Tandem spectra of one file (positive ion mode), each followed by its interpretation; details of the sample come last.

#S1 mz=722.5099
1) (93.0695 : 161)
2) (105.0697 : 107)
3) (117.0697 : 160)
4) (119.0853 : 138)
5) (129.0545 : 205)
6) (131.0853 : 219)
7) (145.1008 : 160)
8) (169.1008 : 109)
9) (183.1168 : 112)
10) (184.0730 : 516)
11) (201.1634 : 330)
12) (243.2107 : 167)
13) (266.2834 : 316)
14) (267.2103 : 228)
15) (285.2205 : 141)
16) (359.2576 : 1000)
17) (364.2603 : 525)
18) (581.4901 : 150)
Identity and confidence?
Ion formula C41H73NO7P+; adduct and structure open. Likely class: Glycerophospholipids. Retention 2532 s.
Peak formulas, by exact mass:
  93.0695 C7H9+
  105.0697 C8H9+
  117.0697 C9H9+
  119.0853 C9H11+
  129.0545 C6H9O3+
  131.0853 C10H11+
  145.1008 C11H13+
  169.1008 C13H13+
  183.1168 C14H15+
  184.0730 C5H15NO4P+
  201.1634 C15H21+
  243.2107 C18H27+
  266.2834 C18H36N+
  267.2103 C20H27+
  285.2205 C20H29O+
  359.2576 C23H35O3+
  364.2603 C18H39NO4P+

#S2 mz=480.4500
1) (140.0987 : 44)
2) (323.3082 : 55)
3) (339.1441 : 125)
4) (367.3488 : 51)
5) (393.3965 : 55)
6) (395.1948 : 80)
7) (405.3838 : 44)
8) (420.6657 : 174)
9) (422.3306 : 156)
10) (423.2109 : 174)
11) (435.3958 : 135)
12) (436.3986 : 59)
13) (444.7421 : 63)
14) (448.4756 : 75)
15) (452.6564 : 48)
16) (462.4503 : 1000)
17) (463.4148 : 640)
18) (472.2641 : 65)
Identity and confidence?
Unknown. Retention 2487 s.

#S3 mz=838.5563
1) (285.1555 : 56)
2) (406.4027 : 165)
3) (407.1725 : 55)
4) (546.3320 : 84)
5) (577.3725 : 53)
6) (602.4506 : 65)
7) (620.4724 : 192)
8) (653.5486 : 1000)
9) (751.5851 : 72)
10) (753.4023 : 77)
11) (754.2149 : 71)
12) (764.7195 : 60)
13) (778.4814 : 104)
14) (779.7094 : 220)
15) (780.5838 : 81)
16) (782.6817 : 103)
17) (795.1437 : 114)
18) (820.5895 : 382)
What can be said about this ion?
phosphatidylserine; PS 40:5; C46H80NO10P; [M+H]+. Retention 2618 s.
Peak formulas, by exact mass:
  406.4027 C27H52NO+
  546.3320 C31H49NO5P+

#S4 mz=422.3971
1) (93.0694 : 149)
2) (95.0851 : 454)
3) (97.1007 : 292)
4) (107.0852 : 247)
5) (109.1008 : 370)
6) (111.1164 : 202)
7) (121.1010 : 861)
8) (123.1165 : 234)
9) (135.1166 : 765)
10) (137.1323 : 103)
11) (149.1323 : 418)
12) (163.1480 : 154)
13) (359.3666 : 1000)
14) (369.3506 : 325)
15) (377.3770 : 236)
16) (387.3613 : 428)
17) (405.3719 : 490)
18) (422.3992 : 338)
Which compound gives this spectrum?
Best ion formula, uncertain: C27H52NO2+. Retention 2495 s.
Peak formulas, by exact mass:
  93.0694 C7H9+
  95.0851 C7H11+
  97.1007 C7H13+
  107.0852 C8H11+
  109.1008 C8H13+
  111.1164 C8H15+
  121.1010 C9H13+
  123.1165 C9H15+
  135.1166 C10H15+
  137.1323 C10H17+
  149.1323 C11H17+
  163.1480 C12H19+
  359.3666 C26H47+ (loss of CH5NO2)
  369.3506 C27H45+ (loss of 2 H2O + NH3)
  377.3770 C26H49O+ (loss of CH3NO)
  387.3613 C27H47O+ (loss of H2O + NH3)
  405.3719 C27H49O2+ (loss of NH3)
  422.3992 precursor

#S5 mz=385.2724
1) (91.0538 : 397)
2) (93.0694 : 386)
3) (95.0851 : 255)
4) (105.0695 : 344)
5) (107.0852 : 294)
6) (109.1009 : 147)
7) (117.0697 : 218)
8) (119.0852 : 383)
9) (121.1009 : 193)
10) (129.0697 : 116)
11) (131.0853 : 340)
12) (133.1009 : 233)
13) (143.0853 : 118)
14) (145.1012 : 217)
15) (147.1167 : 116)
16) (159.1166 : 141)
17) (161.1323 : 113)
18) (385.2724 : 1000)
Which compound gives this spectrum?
Ion formula C25H37O3+; adduct and structure open. Retention 2531 s.
Peak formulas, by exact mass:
  91.0538 C7H7+
  93.0694 C7H9+
  95.0851 C7H11+
  105.0695 C8H9+
  107.0852 C8H11+
  109.1009 C8H13+
  117.0697 C9H9+
  119.0852 C9H11+
  121.1009 C9H13+
  129.0697 C10H9+
  131.0853 C10H11+
  133.1009 C10H13+
  143.0853 C11H11+
  145.1012 C11H13+
  147.1167 C11H15+
  159.1166 C12H15+
  161.1323 C12H17+
  385.2724 precursor

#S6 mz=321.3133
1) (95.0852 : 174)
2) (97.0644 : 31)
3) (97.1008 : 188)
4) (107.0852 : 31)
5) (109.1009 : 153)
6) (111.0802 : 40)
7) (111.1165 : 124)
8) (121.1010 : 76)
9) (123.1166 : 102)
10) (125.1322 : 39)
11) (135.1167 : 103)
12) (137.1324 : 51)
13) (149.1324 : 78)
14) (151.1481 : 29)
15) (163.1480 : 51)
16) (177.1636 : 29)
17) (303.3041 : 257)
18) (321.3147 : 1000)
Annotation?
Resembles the [M+H-H2O]+ spectrum of Lactobacillic acid (CCCCCCC1CC1CCCCCCCCCC(=O)O, m/z 279.2682); the precursor differs by +C3H6. That gives C22H41O+. Retention 2259 s.
Peak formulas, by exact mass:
  95.0852 C7H11+
  97.0644 C6H9O+
  97.1008 C7H13+
  107.0852 C8H11+
  109.1009 C8H13+
  111.0802 C7H11O+
  111.1165 C8H15+
  121.1010 C9H13+
  123.1166 C9H15+ (loss of C13H26O)
  125.1322 C9H17+ (loss of C13H24O)
  135.1167 C10H15+ (loss of C12H26O)
  137.1324 C10H17+ (loss of C12H24O)
  149.1324 C11H17+ (loss of C11H24O)
  151.1481 C11H19+ (loss of C11H22O)
  163.1480 C12H19+ (loss of C10H22O)
  177.1636 C13H21+ (loss of C9H20O)
  303.3041 C22H39+ (loss of H2O)
  321.3147 precursor

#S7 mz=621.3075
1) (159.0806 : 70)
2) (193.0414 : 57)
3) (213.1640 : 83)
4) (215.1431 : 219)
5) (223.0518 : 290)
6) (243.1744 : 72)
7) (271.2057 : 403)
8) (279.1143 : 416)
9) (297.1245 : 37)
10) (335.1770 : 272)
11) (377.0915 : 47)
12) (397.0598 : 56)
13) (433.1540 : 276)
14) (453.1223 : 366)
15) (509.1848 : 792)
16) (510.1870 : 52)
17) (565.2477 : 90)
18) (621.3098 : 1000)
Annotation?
C33H51O7P2+; most likely C33H50O7P2 as [M+H]+. No structure assigned. Likely class: Benzene and substituted derivatives. Retention 2209 s.
Peak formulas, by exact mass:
  159.0806 C11H11O+
  213.1640 C16H21+
  215.1431 C15H19O+
  223.0518 C11H12O3P+
  243.1744 C17H23O+
  271.2057 C19H27O+
  279.1143 C15H20O3P+
  297.1245 C15H22O4P+
  335.1770 C19H28O3P+
  377.0915 C15H23O7P2+
  397.0598 C17H19O7P2+
  433.1540 C19H31O7P2+ (loss of C14H20)
  453.1223 C21H27O7P2+ (loss of C12H24)
  509.1848 C25H35O7P2+ (loss of C8H16)
  565.2477 C29H43O7P2+ (loss of C4H8)
  621.3098 precursor
Possible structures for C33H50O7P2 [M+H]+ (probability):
  0.30 CC(C)(C)c1ccc(OP2OCC3(CO2)COP(=O)(Oc2ccc(C(C)(C)C)cc2C(C)(C)C)OC3)c(C(C)(C)C)c1
  0.04 CC(C)(C)c1ccc(OP2(=O)OCC3(CO2)COP(=O)(c2ccc(C(C)(C)C)cc2C(C)(C)C)OC3)c(C(C)(C)C)c1 (in silico)
  0.66 none of these

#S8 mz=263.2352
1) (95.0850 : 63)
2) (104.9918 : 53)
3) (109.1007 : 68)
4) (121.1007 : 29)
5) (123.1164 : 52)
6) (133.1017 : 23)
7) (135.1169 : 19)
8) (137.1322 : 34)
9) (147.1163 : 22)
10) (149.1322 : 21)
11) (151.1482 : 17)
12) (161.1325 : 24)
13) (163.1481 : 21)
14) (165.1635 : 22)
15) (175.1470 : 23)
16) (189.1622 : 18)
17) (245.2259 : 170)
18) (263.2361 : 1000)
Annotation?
Ion formula C18H31O+; adduct and structure open. Likely class: Fatty Acyls. Retention 2020 s.
Peak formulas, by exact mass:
  95.0850 C7H11+ (loss of C11H20O)
  109.1007 C8H13+ (loss of C10H18O)
  121.1007 C9H13+ (loss of C9H18O)
  123.1164 C9H15+ (loss of C9H16O)
  133.1017 C10H13+ (loss of C8H18O)
  135.1169 C10H15+ (loss of C8H16O)
  137.1322 C10H17+ (loss of C8H14O)
  147.1163 C11H15+ (loss of C7H16O)
  149.1322 C11H17+ (loss of C7H14O)
  151.1482 C11H19+ (loss of C7H12O)
  161.1325 C12H17+ (loss of C6H14O)
  163.1481 C12H19+ (loss of C6H12O)
  165.1635 C12H21+ (loss of C6H10O)
  175.1470 C13H19+ (loss of C5H12O)
  245.2259 C18H29+ (loss of H2O)
  263.2361 precursor

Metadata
Organism or sample type: Homo sapiens
Acquired on: LTQ Orbitrap Velos
Preparation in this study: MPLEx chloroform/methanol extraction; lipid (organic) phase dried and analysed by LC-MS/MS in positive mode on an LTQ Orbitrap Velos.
Sample: material: Calu-3 2B4 cells; time: 12 hours; treatment: mock infection; method: lipidomics, positive mode
Data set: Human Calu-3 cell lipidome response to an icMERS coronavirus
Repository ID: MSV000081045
